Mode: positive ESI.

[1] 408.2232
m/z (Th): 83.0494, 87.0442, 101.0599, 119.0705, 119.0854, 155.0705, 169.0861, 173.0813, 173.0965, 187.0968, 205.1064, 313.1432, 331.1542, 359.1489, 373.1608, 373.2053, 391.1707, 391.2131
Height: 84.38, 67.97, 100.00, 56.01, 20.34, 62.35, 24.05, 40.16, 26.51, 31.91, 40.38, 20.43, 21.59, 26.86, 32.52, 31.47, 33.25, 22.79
annotation: C5H7O+, C4H7O2+, C5H9O2+, C5H11O3+, C9H11+, C8H11O3+, C9H13O3+, C8H13O4+, C12H13O+, C9H15O4+, C9H17O5+, -, -, -, -, -, -, -
Assignment: Likely formula C18H30O9 ([M+NH4]+, ion C18H34NO9+). Likely class: Carboxylic acids and derivatives. Confidence 0.97. Retention 499 s.

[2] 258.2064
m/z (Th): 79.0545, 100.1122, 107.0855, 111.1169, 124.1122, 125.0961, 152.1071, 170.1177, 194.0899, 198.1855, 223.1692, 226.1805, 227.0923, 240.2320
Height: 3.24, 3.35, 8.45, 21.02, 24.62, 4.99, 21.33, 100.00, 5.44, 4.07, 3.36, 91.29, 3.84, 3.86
annotation: -, -, C8H11+, C8H15+, C8H14N+, C8H13O+, -, C9H16NO2+ (C5H12O lost), -, C12H24NO+ (C2H4O2 lost), -, C13H24NO2+ (CH4O lost), -, -
Assignment: Likely formula C14H27NO3 ([M+H]+, ion C14H28NO3+). Likely class: Fatty Acyls. Confidence 0.95. Retention 508 s.
Chance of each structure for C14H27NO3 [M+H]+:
- 9-oxo-9-(pentylamino)nonanoic acid, CCCCCNC(=O)CCCCCCCC(=O)O: 0.11
- CCC(C)CNC(=O)CCCCCCCC(=O)O (in silico): 0.07
- not listed: 0.82

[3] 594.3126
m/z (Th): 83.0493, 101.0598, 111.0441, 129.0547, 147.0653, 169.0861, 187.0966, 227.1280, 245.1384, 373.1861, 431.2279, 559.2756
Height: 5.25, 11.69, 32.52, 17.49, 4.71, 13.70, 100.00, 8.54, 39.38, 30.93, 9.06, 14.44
annotation: C5H7O+, C5H9O2+, C6H7O2+, C6H9O3+, C6H11O4+, C9H13O3+, C9H15O4+, C12H19O4+, C12H21O5+, C18H29O8+, C21H35O9+, C27H43O12+ (H2O + NH3 lost)
Assignment: Likely formula C27H44O13 ([M+NH4]+, ion C27H48NO13+). Likely class: Carboxylic acids and derivatives. Confidence 0.98. Retention 517 s.

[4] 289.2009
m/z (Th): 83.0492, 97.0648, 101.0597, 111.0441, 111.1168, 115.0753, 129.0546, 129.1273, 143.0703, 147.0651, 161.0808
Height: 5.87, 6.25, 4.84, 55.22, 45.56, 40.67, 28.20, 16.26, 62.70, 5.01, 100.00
annotation: C5H7O+, C6H9O+, C5H9O2+, C6H7O2+, C8H15+, C6H11O2+, C6H9O3+, C8H17O+, C7H11O3+, C6H11O4+, C7H13O4+
Assignment: Likely formula C15H28O5 ([M+H]+, ion C15H29O5+). Confidence 0.99. Retention 517 s.
Chance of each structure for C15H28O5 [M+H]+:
- O=C(O)CCCCCC(=O)OCCCCCCCCO (in silico): 0.09
- COC(=O)CCCCC(=O)OCCCCCCCCO (in silico): 0.06
- not listed: 0.85

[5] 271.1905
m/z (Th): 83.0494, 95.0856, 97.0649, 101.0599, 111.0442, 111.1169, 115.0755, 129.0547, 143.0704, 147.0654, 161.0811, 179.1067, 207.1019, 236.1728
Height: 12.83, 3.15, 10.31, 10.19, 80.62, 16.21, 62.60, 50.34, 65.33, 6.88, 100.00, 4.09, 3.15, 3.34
annotation: C5H7O+, -, C6H9O+, C5H9O2+, C6H7O2+, C8H15+, C6H11O2+, C6H9O3+, C7H11O3+, C6H11O4+, C7H13O4+, -, -, -
Assignment: The ion is C15H27O4+. Confidence 1.00. Retention 519 s.

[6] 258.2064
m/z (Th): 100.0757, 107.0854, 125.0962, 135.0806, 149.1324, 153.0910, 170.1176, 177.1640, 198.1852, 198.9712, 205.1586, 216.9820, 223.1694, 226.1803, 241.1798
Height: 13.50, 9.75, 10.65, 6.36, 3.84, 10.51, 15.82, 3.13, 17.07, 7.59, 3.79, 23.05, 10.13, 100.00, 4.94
annotation: C5H10NO+, C8H11+, C8H13O+, C9H11O+, -, -, C9H16NO2+ (C5H12O lost), -, C12H24NO+ (C2H4O2 lost), -, -, -, C14H23O2+ (H2O + NH3 lost), C13H24NO2+ (CH4O lost), C14H25O3+ (NH3 lost)
Assignment: Likely formula C14H27NO3 ([M+H]+, ion C14H28NO3+). Likely class: Fatty Acyls. Confidence 0.96. Retention 524 s.
Chance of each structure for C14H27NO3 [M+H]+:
- 10-(diethylamino)-10-oxodecanoic acid, CCN(CC)C(=O)CCCCCCCCC(=O)O: 0.18
- methyl 9-(diethylamino)-9-oxononanoate, CCN(CC)C(=O)CCCCCCCC(=O)OC: 0.03
- not listed: 0.79

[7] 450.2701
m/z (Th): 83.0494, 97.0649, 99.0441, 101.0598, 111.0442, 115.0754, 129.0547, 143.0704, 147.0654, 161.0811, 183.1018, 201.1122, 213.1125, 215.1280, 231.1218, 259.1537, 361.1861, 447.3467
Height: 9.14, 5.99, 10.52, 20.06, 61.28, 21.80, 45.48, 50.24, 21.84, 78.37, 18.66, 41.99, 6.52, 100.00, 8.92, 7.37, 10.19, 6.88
annotation: C5H7O+, C6H9O+, C5H7O2+, C5H9O2+, C6H7O2+, C6H11O2+, C6H9O3+, C7H11O3+, C6H11O4+, C7H13O4+, C10H15O3+, C10H17O4+, C11H17O4+, C11H19O4+, C11H19O5+, C13H23O5+, C17H29O8+ (C4H11NO lost), -
Assignment: Likely formula C21H36O9 ([M+NH4]+, ion C21H40NO9+). Confidence 0.96. Retention 526 s.

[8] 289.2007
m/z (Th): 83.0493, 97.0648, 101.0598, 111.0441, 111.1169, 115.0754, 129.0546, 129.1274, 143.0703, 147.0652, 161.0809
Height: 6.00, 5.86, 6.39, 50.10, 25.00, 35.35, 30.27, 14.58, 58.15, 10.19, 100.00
annotation: C5H7O+, C6H9O+, C5H9O2+, C6H7O2+, C8H15+, C6H11O2+, C6H9O3+, C8H17O+, C7H11O3+, C6H11O4+, C7H13O4+
Assignment: Likely formula C15H28O5 ([M+H]+, ion C15H29O5+). Confidence 0.99. Retention 527 s.
Chance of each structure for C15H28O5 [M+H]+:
- O=C(O)CCCCCC(=O)OCCCCCCCCO (in silico): 0.09
- COC(=O)CCCCC(=O)OCCCCCCCCO (in silico): 0.06
- not listed: 0.85

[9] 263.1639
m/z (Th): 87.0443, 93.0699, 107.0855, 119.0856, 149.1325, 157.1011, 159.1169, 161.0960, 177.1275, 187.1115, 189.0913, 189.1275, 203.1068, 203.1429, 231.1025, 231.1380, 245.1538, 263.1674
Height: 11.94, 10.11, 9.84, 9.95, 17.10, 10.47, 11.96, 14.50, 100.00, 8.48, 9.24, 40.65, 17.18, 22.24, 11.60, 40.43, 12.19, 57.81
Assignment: Unassigned. Retention 530 s.

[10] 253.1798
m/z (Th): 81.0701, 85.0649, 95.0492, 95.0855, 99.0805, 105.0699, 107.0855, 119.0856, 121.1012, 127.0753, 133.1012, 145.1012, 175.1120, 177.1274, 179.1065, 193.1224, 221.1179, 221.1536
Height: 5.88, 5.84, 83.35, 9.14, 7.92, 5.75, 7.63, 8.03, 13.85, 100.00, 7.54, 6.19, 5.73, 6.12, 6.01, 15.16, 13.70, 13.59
annotation: C6H9+, C5H9O+, C6H7O+, C7H11+, C6H11O+, C8H9+, C8H11+, C9H11+, C9H13+, C7H11O2+, C10H13+, -, C12H15O+ (C3H10O2 lost), C12H17O+ (C3H8O2 lost), C11H15O2+ (C4H10O lost), C12H17O2+ (C3H8O lost), -, C14H21O2+ (CH4O lost)
Assignment: Likely formula C15H24O3 ([M+H]+, ion C15H25O3+). Confidence 0.89. Retention 532 s.

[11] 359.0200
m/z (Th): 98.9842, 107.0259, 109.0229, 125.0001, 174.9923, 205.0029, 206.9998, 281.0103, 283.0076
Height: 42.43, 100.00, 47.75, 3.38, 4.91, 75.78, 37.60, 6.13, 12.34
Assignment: No confident match or formula. Retention 535 s.

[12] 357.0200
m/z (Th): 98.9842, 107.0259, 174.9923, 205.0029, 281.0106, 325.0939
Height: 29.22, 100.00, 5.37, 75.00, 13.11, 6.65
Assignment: No annotation. Retention 535 s.

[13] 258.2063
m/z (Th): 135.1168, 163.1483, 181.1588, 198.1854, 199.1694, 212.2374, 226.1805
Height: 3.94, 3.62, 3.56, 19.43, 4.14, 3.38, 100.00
annotation: -, -, -, C12H24NO+ (C2H4O2 lost), C12H23O2+ (C2H5NO lost), -, C13H24NO2+ (CH4O lost)
Assignment: The ion is C14H28NO3+. Likely class: Fatty Acyls. Confidence 1.00. Retention 538 s.

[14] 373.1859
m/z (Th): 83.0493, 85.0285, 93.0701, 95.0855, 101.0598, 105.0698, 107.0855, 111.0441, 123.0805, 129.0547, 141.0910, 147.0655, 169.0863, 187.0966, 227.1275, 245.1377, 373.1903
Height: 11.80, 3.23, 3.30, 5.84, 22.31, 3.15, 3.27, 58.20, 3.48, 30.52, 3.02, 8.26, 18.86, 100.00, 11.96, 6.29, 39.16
annotation: C5H7O+, -, -, C7H11+, C5H9O2+, -, -, C6H7O2+, -, C6H9O3+, -, C6H11O4+, C9H13O3+, C9H15O4+, C12H19O4+, C12H21O5+, C18H29O8+ precursor
Assignment: The ion is C18H29O8+. Confidence 0.96. Retention 547 s.

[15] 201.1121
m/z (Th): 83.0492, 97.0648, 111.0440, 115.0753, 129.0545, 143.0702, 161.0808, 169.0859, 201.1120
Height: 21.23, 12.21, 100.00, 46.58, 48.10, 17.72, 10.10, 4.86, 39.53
annotation: C5H7O+, C6H9O+, C6H7O2+ (C4H10O2 lost), C6H11O2+ (C4H6O2 lost), C6H9O3+ (C4H8O lost), C7H11O3+ (C3H6O lost), C7H13O4+ (C3H4 lost), C9H13O3+ (CH4O lost), C10H17O4+ precursor
Assignment: The ion is C10H17O4+. Confidence 1.00. Retention 550 s.

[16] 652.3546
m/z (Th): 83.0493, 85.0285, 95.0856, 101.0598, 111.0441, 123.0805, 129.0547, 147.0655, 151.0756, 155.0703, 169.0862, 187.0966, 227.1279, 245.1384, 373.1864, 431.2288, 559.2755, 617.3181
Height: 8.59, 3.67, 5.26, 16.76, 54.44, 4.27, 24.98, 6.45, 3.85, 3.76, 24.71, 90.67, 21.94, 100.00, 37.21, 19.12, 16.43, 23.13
annotation: C5H7O+, -, C7H11+, C5H9O2+, C6H7O2+, C8H11O+, C6H9O3+, C6H11O4+, -, -, C9H13O3+, C9H15O4+, C12H19O4+, C12H21O5+, C18H29O8+, C21H35O9+, C27H43O12+ (C3H11NO2 lost), C30H49O13+ (H2O + NH3 lost)
Assignment: Likely formula C30H50O14 ([M+NH4]+, ion C30H54NO14+). Likely class: Carboxylic acids and derivatives. Confidence 0.92. Retention 550 s.

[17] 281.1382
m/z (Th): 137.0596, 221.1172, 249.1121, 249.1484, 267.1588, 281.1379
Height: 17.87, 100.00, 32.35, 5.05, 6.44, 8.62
annotation: C8H9O2+, C13H17O3+ (C2H4O2 lost), C14H17O4+ (CH4O lost), -, -, C15H21O5+ precursor
Assignment: Likely formula C15H20O5 ([M+H]+, ion C15H21O5+). Likely class: Organooxygen compounds. Confidence 0.99. Retention 553 s.

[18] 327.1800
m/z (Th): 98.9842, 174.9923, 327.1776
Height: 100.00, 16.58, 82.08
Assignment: Not annotated. Retention 560 s.

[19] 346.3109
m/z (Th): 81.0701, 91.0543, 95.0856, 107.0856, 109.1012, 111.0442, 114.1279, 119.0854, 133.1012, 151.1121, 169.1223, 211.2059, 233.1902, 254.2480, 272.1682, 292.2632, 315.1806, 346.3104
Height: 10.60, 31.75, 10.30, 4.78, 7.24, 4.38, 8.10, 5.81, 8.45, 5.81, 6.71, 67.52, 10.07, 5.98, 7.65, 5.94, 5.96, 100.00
annotation: C6H9+, C7H7+, C7H11+, C8H11+, C8H13+, -, C7H16N+, C9H11+, C10H13+, C10H15O+, -, C14H27O+, C16H25O+, C16H32NO+ (C7H8 lost), -, C19H34NO+ (C4H6 lost), -, C23H40NO+ precursor
Assignment: The ion is C23H40NO+. Confidence 0.97. Retention 585 s.
Chance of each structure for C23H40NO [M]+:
- CCCCCCCCCC(=O)CCCC[N+](C)(C)Cc1ccccc1 (in silico): 0.12
- not listed: 0.88

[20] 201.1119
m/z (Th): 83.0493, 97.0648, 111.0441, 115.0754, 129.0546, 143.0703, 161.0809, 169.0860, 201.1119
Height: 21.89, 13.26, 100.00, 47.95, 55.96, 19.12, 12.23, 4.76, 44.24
annotation: C5H7O+, C6H9O+, C6H7O2+ (C4H10O2 lost), C6H11O2+ (C4H6O2 lost), C6H9O3+ (C4H8O lost), C7H11O3+ (C3H6O lost), C7H13O4+ (C3H4 lost), C9H13O3+ (CH4O lost), C10H17O4+ precursor
Assignment: The ion is C10H17O4+. Confidence 1.00. Retention 598 s.

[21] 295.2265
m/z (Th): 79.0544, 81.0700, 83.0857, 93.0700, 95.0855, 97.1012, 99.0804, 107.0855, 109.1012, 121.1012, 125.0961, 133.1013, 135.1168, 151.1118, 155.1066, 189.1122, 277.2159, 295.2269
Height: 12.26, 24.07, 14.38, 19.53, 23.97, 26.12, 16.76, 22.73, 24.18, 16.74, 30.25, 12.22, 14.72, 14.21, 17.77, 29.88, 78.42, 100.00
annotation: C6H7+, C6H9+, C6H11+, C7H9+, C7H11+, C7H13+, C6H11O+, C8H11+, C8H13+, C9H13+, C8H13O+, C10H13+, C10H15+, C10H15O+, C9H15O2+, -, C18H29O2+ (H2O lost), C18H31O3+ precursor
Assignment: The ion is C18H31O3+. Confidence 1.00. Retention 605 s.

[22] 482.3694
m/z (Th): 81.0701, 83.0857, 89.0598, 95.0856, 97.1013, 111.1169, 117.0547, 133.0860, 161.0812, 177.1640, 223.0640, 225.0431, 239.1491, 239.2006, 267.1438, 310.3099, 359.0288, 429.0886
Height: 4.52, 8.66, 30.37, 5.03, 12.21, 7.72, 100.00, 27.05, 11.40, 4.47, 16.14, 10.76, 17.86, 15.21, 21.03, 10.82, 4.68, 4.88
annotation: C6H9+, C6H11+, C4H9O2+, C7H11+, C7H13+, C8H15+, C5H9O3+, C6H13O3+, C7H13O4+, C13H21+, -, -, C10H23O6+, C15H27O2+, C11H23O7+, -, -, -
Assignment: Likely formula C24H48O8 ([M+NH4]+, ion C24H52NO8+). Confidence 0.95. Retention 613 s.

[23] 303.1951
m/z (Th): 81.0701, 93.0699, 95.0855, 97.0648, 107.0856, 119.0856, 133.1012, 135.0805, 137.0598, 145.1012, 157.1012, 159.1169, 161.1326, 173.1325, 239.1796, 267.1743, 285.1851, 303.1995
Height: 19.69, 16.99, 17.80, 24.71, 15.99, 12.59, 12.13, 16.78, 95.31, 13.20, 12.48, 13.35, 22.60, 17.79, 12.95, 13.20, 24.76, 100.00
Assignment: Unknown. Retention 614 s.

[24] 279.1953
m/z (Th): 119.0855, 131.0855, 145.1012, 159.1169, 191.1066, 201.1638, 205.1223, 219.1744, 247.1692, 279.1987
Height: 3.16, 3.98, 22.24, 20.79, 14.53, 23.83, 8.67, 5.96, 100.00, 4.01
annotation: -, -, C11H13+, C12H15+, C12H15O2+ (C5H12O lost), C15H21+ (C2H6O3 lost), C13H17O2+ (C4H10O lost), C15H23O+ (C2H4O2 lost), C16H23O2+ (CH4O lost), C17H27O3+ precursor
Assignment: The ion is C17H27O3+. Confidence 1.00. Retention 620 s.

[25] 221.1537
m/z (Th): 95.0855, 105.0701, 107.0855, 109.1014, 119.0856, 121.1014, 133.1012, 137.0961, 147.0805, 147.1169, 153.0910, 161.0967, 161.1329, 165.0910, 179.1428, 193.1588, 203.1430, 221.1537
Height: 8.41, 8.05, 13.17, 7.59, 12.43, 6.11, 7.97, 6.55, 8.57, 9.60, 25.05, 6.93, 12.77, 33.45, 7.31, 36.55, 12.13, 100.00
annotation: C7H11+, C8H9+, C8H11+, C8H13+, C9H11+, C9H13+, C10H13+ (C4H8O2 lost), C9H13O+ (C5H8O lost), C10H11O+ (C4H10O lost), C11H15+ (C3H6O2 lost), C9H13O2+ (C5H8 lost), C11H13O+ (C3H8O lost), C12H17+ (C2H4O2 lost), C10H13O2+ (C4H8 lost), C12H19O+ (C2H2O lost), C13H21O+ (CO lost), C14H19O+ (H2O lost), C14H21O2+ precursor
Assignment: Likely formula C14H20O2 ([M+H]+, ion C14H21O2+). Confidence 0.93. Retention 630 s.

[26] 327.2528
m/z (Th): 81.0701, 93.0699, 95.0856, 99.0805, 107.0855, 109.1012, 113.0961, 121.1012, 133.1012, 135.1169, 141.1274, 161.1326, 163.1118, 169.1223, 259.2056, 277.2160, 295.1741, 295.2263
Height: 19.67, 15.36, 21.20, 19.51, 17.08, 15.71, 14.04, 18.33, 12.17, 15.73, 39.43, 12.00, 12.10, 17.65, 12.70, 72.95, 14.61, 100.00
annotation: C6H9+, C7H9+, C7H11+, C6H11O+, C8H11+, C8H13+, C7H13O+, C9H13+, C10H13+, C10H15+, C9H17O+, C12H17+, C11H15O+, C10H17O2+, C18H27O+ (CH8O3 lost), C18H29O2+ (CH6O2 lost), -, C18H31O3+ (CH4O lost)
Assignment: Likely formula C19H34O4 ([M+H]+, ion C19H35O4+). Likely class: Fatty Acyls. Confidence 0.96. Retention 632 s.
Chance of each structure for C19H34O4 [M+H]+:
- methyl 9,12-dioxooctadecanoate, CCCCCCC(=O)CCC(=O)CCCCCCCC(=O)OC: 0.22
- methyl 8,11-dioxooctadecanoate, CCCCCCCC(=O)CCC(=O)CCCCCCC(=O)OC: 0.03
- not listed: 0.75

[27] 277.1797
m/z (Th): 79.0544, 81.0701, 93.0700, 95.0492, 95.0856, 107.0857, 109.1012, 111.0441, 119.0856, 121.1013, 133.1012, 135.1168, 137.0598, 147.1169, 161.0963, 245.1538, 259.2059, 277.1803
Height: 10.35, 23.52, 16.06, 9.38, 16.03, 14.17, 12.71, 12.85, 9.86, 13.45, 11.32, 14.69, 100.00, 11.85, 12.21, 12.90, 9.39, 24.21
annotation: C6H7+, C6H9+, C7H9+, C6H7O+, C7H11+, C8H11+, C8H13+, C6H7O2+, C9H11+, C9H13+, C10H13+, C10H15+, C8H9O2+, C11H15+, C11H13O+, C16H21O2+ (CH4O lost), -, C17H25O3+ precursor
Assignment: The ion is C17H25O3+. Confidence 1.00. Retention 635 s.

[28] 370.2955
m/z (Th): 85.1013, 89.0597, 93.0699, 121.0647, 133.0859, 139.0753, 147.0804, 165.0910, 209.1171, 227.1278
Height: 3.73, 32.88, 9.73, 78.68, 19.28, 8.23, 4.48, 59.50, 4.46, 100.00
annotation: -, -, C7H9+, C8H9O+, -, C8H11O2+, C10H11O+, C10H13O2+, -, C12H19O4+
Assignment: Likely formula C21H36O4 ([M+NH4]+, ion C21H40NO4+). Likely class: Phenol ethers. Confidence 0.99. Retention 639 s.
Chance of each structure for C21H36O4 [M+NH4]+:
- CCCCCCC(C)(C)c1ccc(OCCOCCOCCO)cc1: 0.29
- not listed: 0.71

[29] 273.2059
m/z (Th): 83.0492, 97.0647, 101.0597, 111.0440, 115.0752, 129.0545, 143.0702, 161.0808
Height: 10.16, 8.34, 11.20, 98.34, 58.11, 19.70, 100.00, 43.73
annotation: C5H7O+, C6H9O+, C5H9O2+, C6H7O2+, C6H11O2+, C6H9O3+, C7H11O3+, C7H13O4+
Assignment: Likely formula C15H28O4 ([M+H]+, ion C15H29O4+). Likely class: Fatty Acyls. Confidence 0.99. Retention 642 s.

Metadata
Source given for the study: environmental samples
Instrument: Q Exactive
Run details: material: reef seawater dissolved organic matter (PPL extract); extract: solid-phase extraction (PPL); setting: coral reef, Moorea
Dataset: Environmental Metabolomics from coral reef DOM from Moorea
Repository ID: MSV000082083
